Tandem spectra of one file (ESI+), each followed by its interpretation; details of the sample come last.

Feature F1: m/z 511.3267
109.1013=100 "C8H13+" / 95.0492=24 "C6H7O+" / 107.0856=18 "C8H11+" / 81.0701=18 "C6H9+" / 169.0862=15 "C9H13O3+" / 109.0649=15 "C7H9O+"
193.1589=14 "C13H21O+" / 93.0700=14 "C7H9+" / 137.0599=14 "C8H9O2+" / 159.1170=12 "C12H15+"
Identity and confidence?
C28H47O8+; most likely C28H46O8 as [M+H]+. No structure assigned. Observed at 10.1 min.

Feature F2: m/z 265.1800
233.1539=100 "C15H21O2+" / 183.1170=56 "C14H15+" / 159.1171=34 "C12H15+" / 141.0700=32 "C11H9+" / 201.1276=32 "C14H17O+" / 91.0544=28 "C7H7+"
117.0700=24 "C9H9+" / 173.1326=21 "C13H17+" / 205.1590=20 "C14H21O+" / 131.0857=20 "C10H11+"
Which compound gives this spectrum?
The ion is C16H25O3+. Observed at 10.1 min.

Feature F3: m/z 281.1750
137.0598=100 "C8H9O2+" / 249.1488=44 "C15H21O3+" / 267.1594=43 "C15H23O4+" / 107.0856=14 "C8H11+" / 203.1433=12 "C14H19O+" / 213.1276=11 "C15H17O+"
185.1326=10 "C14H17+" / 111.0442=10 "C6H7O2+" / 221.1537=8 "C14H21O2+" / 231.1383=7 "C15H19O2+"
What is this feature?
C16H25O4+; most likely C16H24O4 as [M+H]+. No structure assigned. Observed at 10.1 min.

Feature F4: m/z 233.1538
159.1171=100 "C12H15+" / 183.1171=78 "C14H15+" / 201.1275=69 "C14H17O+" / 233.1539=47 "C15H21O2+ (precursor)" / 141.0700=42 / 173.1327=41 "C13H17+"
91.0543=41 "C7H7+" / 117.0700=37 "C9H9+" / 131.0857=29 "C10H11+" / 157.1014=21 "C12H13+"
Identity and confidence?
The ion is C15H21O2+. May be an in-source fragment. Observed at 10.1 min.

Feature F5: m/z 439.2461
285.2428=100 "C17H33O3+" / 155.0106=44 "C3H8O5P+" / 95.0857=16 "C7H11+" / 98.9843=13 "H4O4P+" / 421.2352=11 "C20H38O7P+" / 81.0702=11 "C6H9+"
109.1013=10 "C8H13+" / 85.1014=8 "C6H13+" / 403.2470=5 / 123.1170=5 "C9H15+"
Best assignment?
The ion is C20H40O8P+. Likely class: Glycerophospholipids. Observed at 10.2 min.

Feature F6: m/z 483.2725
155.0106=100 "C3H8O5P+" / 117.0547=82 "C5H9O3+" / 253.0474=35 "C8H14O7P+" / 311.2584=27 "C19H35O3+" / 197.0211=23 "C5H10O6P+" / 104.1071=17
98.9843=17 "H4O4P+" / 137.0001=7 "C3H6O4P+" / 95.0857=4 "C7H11+" / 121.1012=4
What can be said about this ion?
Lipid LPG 16:1 (C22H43O9P, [M+H]+); chains and positions are not fixed. Observed at 10.2 min.

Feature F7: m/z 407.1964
371.2200=100 "C21H32NaO4+" / 407.1950=37 "C21H33ClNaO4+ (precursor)" / 259.1308=28 "C14H20NaO3+" / 273.1465=4 "C15H22NaO3+" / 81.0701=4 / 119.0857=4
93.0700=3 / 107.0857=3 / 95.0856=3 / 109.1014=3
What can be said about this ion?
C21H33ClNaO4+; most likely C21H33ClO4 as [M+Na]+. No structure assigned. Observed at 10.2 min.
Chance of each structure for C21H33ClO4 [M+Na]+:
O=C(O)CCCC=CCC1C(Cl)CC(O)C1C=CC(O)C1CCCCC1: 23%
COC(=O)CCCCCCC1C(Cl)CC(O)C1C#CC1(O)CCCCC1: 9%
other: 68%

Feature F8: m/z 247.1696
247.1696=100 "C16H23O2+ (precursor)" / 145.1014=53 "C11H13+" / 159.1171=43 "C12H15+" / 201.1640=41 "C15H21+" / 124.0871=25 / 191.1069=24 "C12H15O2+"
205.1226=12 "C13H17O2+" / 131.0857=11 "C10H11+" / 219.1747=10 "C15H23O+" / 89.0599=10
What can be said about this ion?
The ion is C16H23O2+. Observed at 10.2 min.

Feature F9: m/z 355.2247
199.0732=100 "C6H16O5P+" / 98.9843=28 "H4O4P+" / 255.1359=24 "C10H24O5P+" / 101.0962=21 "C6H13O+" / 83.0858=21 "C6H11+" / 143.0106=17 "C2H8O5P+"
299.1623=12 "C12H28O6P+" / 355.2263=9 "C16H36O6P+ (precursor)" / 125.0000=8 "C2H6O4P+" / 172.1416=2
Identity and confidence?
C16H36O6P+; most likely C16H35O6P as [M+H]+. No structure assigned. Likely class: Organic phosphoric acids and derivatives. Observed at 10.2 min.
Chance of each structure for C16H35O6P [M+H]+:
CCCCOCCOP(=O)(OCCCC)OCCOCCCC (in silico): 22%
other: 78%

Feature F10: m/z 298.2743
97.1013=100 "C7H13+" / 83.0858=90 "C6H11+" / 95.0857=84 "C7H11+" / 81.0702=68 "C6H9+" / 298.2745=61 "C18H36NO2+ (precursor)" / 263.2373=60 "C18H31O+"
109.1013=54 "C8H13+" / 111.1170=53 "C8H15+" / 238.1312=46 / 245.2267=44 "C18H29+"
Identity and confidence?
The ion is C18H36NO2+. Observed at 10.2 min.

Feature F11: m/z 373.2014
101.0598=100 "C5H9O2+" / 341.1751=63 "C21H25O4+" / 221.0808=59 "C12H13O4+" / 133.0650=49 "C9H9O+" / 129.0548=45 "C6H9O3+" / 119.0857=42 "C9H11+"
193.0860=38 "C11H13O3+" / 93.0700=36 "C7H9+" / 107.0856=32 "C8H11+" / 105.0700=32 "C8H9+"
What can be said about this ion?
The ion is C22H29O5+. Observed at 10.2 min.

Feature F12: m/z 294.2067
221.1174=100 "C13H17O3+" / 203.1068=43 / 161.0963=32 "C11H13O+" / 165.0548=17 "C9H9O3+" / 175.1120=8 "C12H15O+" / 179.1068=7 "C11H15O2+"
277.1798=3 / 219.1380=1 / 294.2064=1 "C17H28NO3+ (precursor)" / 163.0756=1
Which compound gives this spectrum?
The ion is C17H28NO3+. Likely class: Benzene and substituted derivatives. Observed at 10.3 min.

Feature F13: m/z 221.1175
165.0550=100 "C9H9O3+" / 221.1169=88 "C13H17O3+ (precursor)" / 179.1069=75 "C11H15O2+" / 161.0964=69 "C11H13O+" / 147.1170=24 "C11H15+" / 137.0597=19 "C8H9O2+"
203.1065=19 "C13H15O2+" / 161.1329=16 / 175.1120=15 "C12H15O+" / 133.1015=12 "C10H13+"
Identity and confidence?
The ion is C13H17O3+. May be an in-source fragment of F12. Observed at 10.3 min.

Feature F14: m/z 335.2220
261.1854=100 "C17H25O2+" / 317.2118=44 "C20H29O3+" / 109.0650=32 "C7H9O+" / 163.0757=31 "C10H11O2+" / 285.1852=30 "C19H25O2+" / 81.0702=27 "C6H9+"
335.2243=26 "C20H31O4+ (precursor)" / 93.0701=25 "C7H9+" / 119.0858=24 "C9H11+" / 95.0857=23 "C7H11+"
Best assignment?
The ion is C20H31O4+. Observed at 10.3 min.

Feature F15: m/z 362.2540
111.0442=100 "C6H7O2+" / 143.0705=53 "C7H11O3+" / 161.0811=39 "C7H13O4+" / 129.0547=38 "C6H9O3+" / 115.0755=38 "C6H11O2+" / 153.1275=36 "C10H17O+"
185.1538=23 "C11H21O2+" / 135.1169=21 "C10H15+" / 101.0599=20 "C5H9O2+" / 83.0494=16 "C5H7O+"
Best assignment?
The ion is C18H36NO6+. Likely class: Fatty Acyls. Observed at 10.3 min.

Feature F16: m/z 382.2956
131.0858=100 "C10H11+" / 117.0700=90 "C9H9+" / 145.1014=79 "C11H13+" / 91.0544=69 "C7H7+" / 93.0700=64 "C7H9+" / 119.0857=64 "C9H11+"
133.1013=61 "C10H13+" / 105.0701=59 "C8H9+" / 81.0702=56 "C6H9+" / 159.1171=55 "C12H15+"
Identity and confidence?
The ion is C22H40NO4+. Observed at 10.3 min.

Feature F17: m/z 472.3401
199.0733=100 "C11H12NaO2+" / 299.1629=84 "C17H24NaO3+" / 399.2516=57 "C23H36NaO4+" / 95.0856=36 "C7H11+" / 93.0700=36 "C7H9+" / 119.0859=33 "C9H11+"
109.1014=33 "C8H13+" / 133.1013=33 "C10H13+" / 81.0701=32 "C6H9+" / 121.1014=31 "C9H13+"
Annotation?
The ion is C27H47NNaO4+. This ion alone may not settle the call. Observed at 10.3 min.

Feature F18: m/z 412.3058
201.1274=100 "C14H17O+" / 183.1169=96 "C14H15+" / 157.1013=82 "C12H13+" / 159.1169=74 "C12H15+" / 131.0856=66 "C10H11+" / 117.0699=62 "C9H9+"
145.1012=55 "C11H13+" / 91.0543=55 "C7H7+" / 169.1013=51 "C13H13+" / 141.0699=50 "C11H9+"
Which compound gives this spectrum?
The ion is C23H42NO5+. Observed at 10.3 min.

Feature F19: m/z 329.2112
297.1847=100 "C20H25O2+" / 329.2115=94 "C21H29O3+ (precursor)" / 280.1992=76 / 298.2098=57 / 252.2043=46 / 143.0857=43 "C11H11+"
93.0701=39 "C7H9+" / 81.0702=38 "C6H9+" / 119.0857=38 "C9H11+" / 105.0700=37 "C8H9+"
Best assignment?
The ion is C21H29O3+. Observed at 10.3 min.

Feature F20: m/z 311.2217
279.1960=100 "C17H27O3+" / 251.2008=84 "C16H27O2+" / 297.2063=81 "C17H29O4+" / 131.0857=45 "C10H11+" / 233.1903=41 "C16H25O+" / 173.1326=39
197.1326=38 "C15H17+" / 91.0543=36 "C7H7+" / 215.1435=34 "C15H19O+" / 81.0701=34 "C6H9+"
Which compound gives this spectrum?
The ion is C18H31O4+. Observed at 10.3 min.

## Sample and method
Source given for the study: Ocean Environmental Samples
MS platform: Q Exactive
Run details: method: Q Exactive
Project: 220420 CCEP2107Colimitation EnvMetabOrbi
